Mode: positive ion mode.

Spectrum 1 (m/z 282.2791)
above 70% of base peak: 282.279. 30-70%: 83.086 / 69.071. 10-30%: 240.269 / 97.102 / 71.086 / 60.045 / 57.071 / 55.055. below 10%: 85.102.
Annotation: The ion is C18H36NO+. Eluted at 292 s.
Peak assignments: 55.055 C4H7+; 57.071 C4H9+; 60.045 C2H6NO+; 69.071 C5H9+; 71.086 C5H11+; 83.086 C6H11+; 85.102 C6H13+; 97.102 C7H13+; 240.269 C16H34N+ (C2H2O lost); 282.279 C18H36NO+ precursor
Possible structures (probability): 26% N-[(E)-hexadec-2-enyl]acetamide, CCCCCCCCCCCCCC=CCNC(C)=O as [M+H]+; 8% N-[(2S,3R)-3-hydroxyhexadecan-2-yl]acetamide, CCCCCCCCCCCCCC(O)C(C)NC(C)=O as [M+H-H2O]+; 66% something else

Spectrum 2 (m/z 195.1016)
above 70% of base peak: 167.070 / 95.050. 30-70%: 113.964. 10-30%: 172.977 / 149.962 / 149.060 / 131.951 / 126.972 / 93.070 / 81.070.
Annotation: Ion C11H15O3+, likely [M+H]+ of C11H14O3; structure open. Eluted at 294 s.
Peak assignments: 81.070 C6H9+; 93.070 C7H9+; 95.050 C6H7O+; 149.060 C9H9O2+ (C2H6O lost); 167.070 C9H11O3+ (C2H4 lost)
Possible structures for C11H14O3 [M+H]+ (probability): 46% Ethyl 4-ethoxybenzoate, CCOC(=O)c1ccc(OCC)cc1; 54% something else

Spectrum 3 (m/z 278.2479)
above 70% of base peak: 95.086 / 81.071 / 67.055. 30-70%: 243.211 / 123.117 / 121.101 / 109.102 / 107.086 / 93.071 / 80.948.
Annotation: The ion is C18H32NO+. Eluted at 296 s.
Peak assignments: 67.055 C5H7+; 81.071 C6H9+; 93.071 C7H9+; 95.086 C7H11+; 107.086 C8H11+; 109.102 C8H13+; 121.101 C9H13+; 123.117 C9H15+; 243.211 C18H27+ (H2O + NH3 lost)

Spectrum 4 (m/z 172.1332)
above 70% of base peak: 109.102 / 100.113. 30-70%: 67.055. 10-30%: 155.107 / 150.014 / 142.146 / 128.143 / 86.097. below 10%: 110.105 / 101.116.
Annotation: The ion is C9H18NO2+. Eluted at 298 s.
Peak assignments: 67.055 C5H7+; 109.102 C8H13+ (CH5NO2 lost); 155.107 C9H15O2+ (NH3 lost)

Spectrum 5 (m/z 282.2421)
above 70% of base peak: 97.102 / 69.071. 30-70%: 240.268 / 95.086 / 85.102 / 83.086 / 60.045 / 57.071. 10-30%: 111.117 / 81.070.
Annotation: The ion is C17H32NO2+. Eluted at 302 s.
Peak assignments: 57.071 C4H9+; 60.045 C2H6NO+; 69.071 C5H9+; 81.070 C6H9+; 83.086 C6H11+; 85.102 C6H13+; 95.086 C7H11+; 97.102 C7H13+; 111.117 C8H15+

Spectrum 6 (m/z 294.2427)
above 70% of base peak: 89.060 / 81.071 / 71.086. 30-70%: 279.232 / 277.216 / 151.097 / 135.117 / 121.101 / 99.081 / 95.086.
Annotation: The ion is C18H32NO2+. Eluted at 304 s.
Peak assignments: 71.086 C5H11+; 81.071 C6H9+; 95.086 C7H11+; 99.081 C6H11O+; 121.101 C9H13+; 135.117 C10H15+; 277.216 C18H29O2+ (NH3 lost)

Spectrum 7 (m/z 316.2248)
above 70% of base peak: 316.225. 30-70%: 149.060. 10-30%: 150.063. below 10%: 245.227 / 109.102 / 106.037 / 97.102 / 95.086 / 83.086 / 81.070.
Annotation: The ion is C18H31NNaO2+. This ion alone may not settle the call. Eluted at 305 s.
Peak assignments: 81.070 C6H9+; 83.086 C6H11+; 95.086 C7H11+; 97.102 C7H13+; 109.102 C8H13+; 149.060 C9H9O2+; 245.227 C18H29+ (H2NNaO2 lost); 316.225 C18H31NNaO2+ precursor

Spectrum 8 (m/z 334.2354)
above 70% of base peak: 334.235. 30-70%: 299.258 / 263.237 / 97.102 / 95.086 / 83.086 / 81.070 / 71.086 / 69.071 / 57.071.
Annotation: The ion is C18H33NNaO3+. This ion alone may not settle the call. Eluted at 306 s.
Peak assignments: 57.071 C4H9+; 69.071 C5H9+; 71.086 C5H11+; 81.070 C6H9+; 83.086 C6H11+; 95.086 C7H11+; 97.102 C7H13+; 263.237 C18H31O+ (H2NNaO2 lost); 334.235 C18H33NNaO3+ precursor

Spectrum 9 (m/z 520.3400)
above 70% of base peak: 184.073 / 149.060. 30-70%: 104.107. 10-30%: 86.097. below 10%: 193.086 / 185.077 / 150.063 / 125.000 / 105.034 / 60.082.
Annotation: Lipid: LPC 18:2 (C26H50NO7P, [M+H]+). Double-bond position and branching are not determined. Eluted at 307 s.
Peak assignments: 60.082 C3H10N+; 86.097 C5H12N+; 104.107 C5H14NO+; 105.034 C7H5O+; 125.000 C2H6O4P+; 149.060 C9H9O2+; 184.073 C5H15NO4P+; 193.086 C11H13O3+

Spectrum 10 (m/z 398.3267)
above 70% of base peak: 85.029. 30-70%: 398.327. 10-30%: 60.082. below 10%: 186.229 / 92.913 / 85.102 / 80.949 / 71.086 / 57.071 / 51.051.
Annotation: The ion is C23H44NO4+. Eluted at 309 s.
Peak assignments: 57.071 C4H9+; 60.082 C3H10N+; 71.086 C5H11+; 85.029 C4H5O2+; 85.102 C6H13+; 398.327 C23H44NO4+ precursor

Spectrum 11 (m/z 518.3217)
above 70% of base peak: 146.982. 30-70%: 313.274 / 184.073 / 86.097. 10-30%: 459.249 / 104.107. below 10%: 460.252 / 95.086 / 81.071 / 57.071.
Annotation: Tentative: LPC 16:0 (C24H50NO7P, [M+Na]+). The spectrum gives chain length, not branching or attachment site. Eluted at 312 s.
Peak assignments: 57.071 C4H9+; 81.071 C6H9+; 86.097 C5H12N+; 95.086 C7H11+; 104.107 C5H14NO+; 146.982 C2H5NaO4P+; 313.274 C19H37O3+; 459.249 C21H41NaO7P+ (C3H9N lost)

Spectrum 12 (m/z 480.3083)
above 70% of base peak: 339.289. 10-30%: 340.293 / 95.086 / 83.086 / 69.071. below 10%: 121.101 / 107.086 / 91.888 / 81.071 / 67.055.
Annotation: [M+H]+ of LPE 18:1, C23H46NO7P (rule-based lipid annotation). Eluted at 318 s.
Peak assignments: 67.055 C5H7+; 69.071 C5H9+; 81.071 C6H9+; 83.086 C6H11+; 95.086 C7H11+; 107.086 C8H11+; 121.101 C9H13+

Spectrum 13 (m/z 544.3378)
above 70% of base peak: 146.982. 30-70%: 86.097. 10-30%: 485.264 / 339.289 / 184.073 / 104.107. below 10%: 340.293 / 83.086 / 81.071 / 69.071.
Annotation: Lipid LPC 18:1 (C26H52NO7P, [M+Na]+); chains and positions are not fixed. Eluted at 318 s.
Peak assignments: 69.071 C5H9+; 81.071 C6H9+; 83.086 C6H11+; 86.097 C5H12N+; 104.107 C5H14NO+; 146.982 C2H5NaO4P+

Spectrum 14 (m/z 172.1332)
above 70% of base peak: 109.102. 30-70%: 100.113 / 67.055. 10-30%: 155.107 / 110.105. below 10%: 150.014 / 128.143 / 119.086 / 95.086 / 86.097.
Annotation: The ion is C9H18NO2+. Eluted at 319 s.
Peak assignments: 67.055 C5H7+; 95.086 C7H11+ (C2H7NO2 lost); 109.102 C8H13+ (CH5NO2 lost); 119.086 C9H11+ (2 H2O + NH3 lost); 155.107 C9H15O2+ (NH3 lost)

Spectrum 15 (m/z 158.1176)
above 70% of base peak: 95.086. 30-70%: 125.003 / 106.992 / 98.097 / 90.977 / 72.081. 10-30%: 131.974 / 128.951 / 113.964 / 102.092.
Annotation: The ion is C8H16NO2+. Eluted at 320 s.
Peak assignments: 95.086 C7H11+ (CH5NO2 lost)

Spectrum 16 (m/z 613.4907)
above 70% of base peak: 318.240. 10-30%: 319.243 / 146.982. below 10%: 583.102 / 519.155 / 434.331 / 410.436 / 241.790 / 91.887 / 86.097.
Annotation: The ion is C36H66N2NaO4+. This ion alone may not settle the call. Eluted at 320 s.
Peak assignments: 86.097 C5H12N+; 318.240 C18H33NNaO2+; 410.436 C27H56NO+

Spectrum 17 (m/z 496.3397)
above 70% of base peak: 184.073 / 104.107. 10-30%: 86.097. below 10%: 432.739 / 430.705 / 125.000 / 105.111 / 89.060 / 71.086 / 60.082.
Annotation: [M+H]+ of LPC 16:0, C24H50NO7P (rule-based lipid annotation). Branching and the place of the chain on the backbone are not determined. Eluted at 322 s.
Peak assignments: 60.082 C3H10N+; 71.086 C5H11+; 86.097 C5H12N+; 104.107 C5H14NO+; 125.000 C2H6O4P+; 184.073 C5H15NO4P+

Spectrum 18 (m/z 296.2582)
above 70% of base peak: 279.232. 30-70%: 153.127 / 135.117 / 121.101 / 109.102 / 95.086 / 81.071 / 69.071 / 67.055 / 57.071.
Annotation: The ion is C18H34NO2+. Eluted at 325 s.
Peak assignments: 57.071 C4H9+; 67.055 C5H7+; 69.071 C5H9+; 81.071 C6H9+; 95.086 C7H11+; 109.102 C8H13+; 121.101 C9H13+; 135.117 C10H15+; 153.127 C10H17O+; 279.232 C18H31O2+ (NH3 lost)

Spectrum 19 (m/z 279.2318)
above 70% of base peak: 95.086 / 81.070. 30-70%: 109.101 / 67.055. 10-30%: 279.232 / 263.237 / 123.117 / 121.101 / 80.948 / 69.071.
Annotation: The ion is C18H31O2+. Eluted at 326 s.
Peak assignments: 67.055 C5H7+; 69.071 C5H9+; 81.070 C6H9+; 95.086 C7H11+; 109.101 C8H13+; 121.101 C9H13+; 123.117 C9H15+; 279.232 C18H31O2+ precursor

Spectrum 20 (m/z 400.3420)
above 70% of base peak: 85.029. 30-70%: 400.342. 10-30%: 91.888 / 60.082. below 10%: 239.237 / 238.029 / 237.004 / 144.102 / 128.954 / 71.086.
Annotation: The ion is C23H46NO4+. Likely class: Fatty Acyls. Eluted at 328 s.
Peak assignments: 60.082 C3H10N+; 71.086 C5H11+; 85.029 C4H5O2+; 239.237 C16H31O+; 400.342 C23H46NO4+ precursor

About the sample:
Organism: Homo sapiens
Mass spectrometer: Q Exactive
Study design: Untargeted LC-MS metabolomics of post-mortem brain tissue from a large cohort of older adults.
Material: brain tissue
Dataset: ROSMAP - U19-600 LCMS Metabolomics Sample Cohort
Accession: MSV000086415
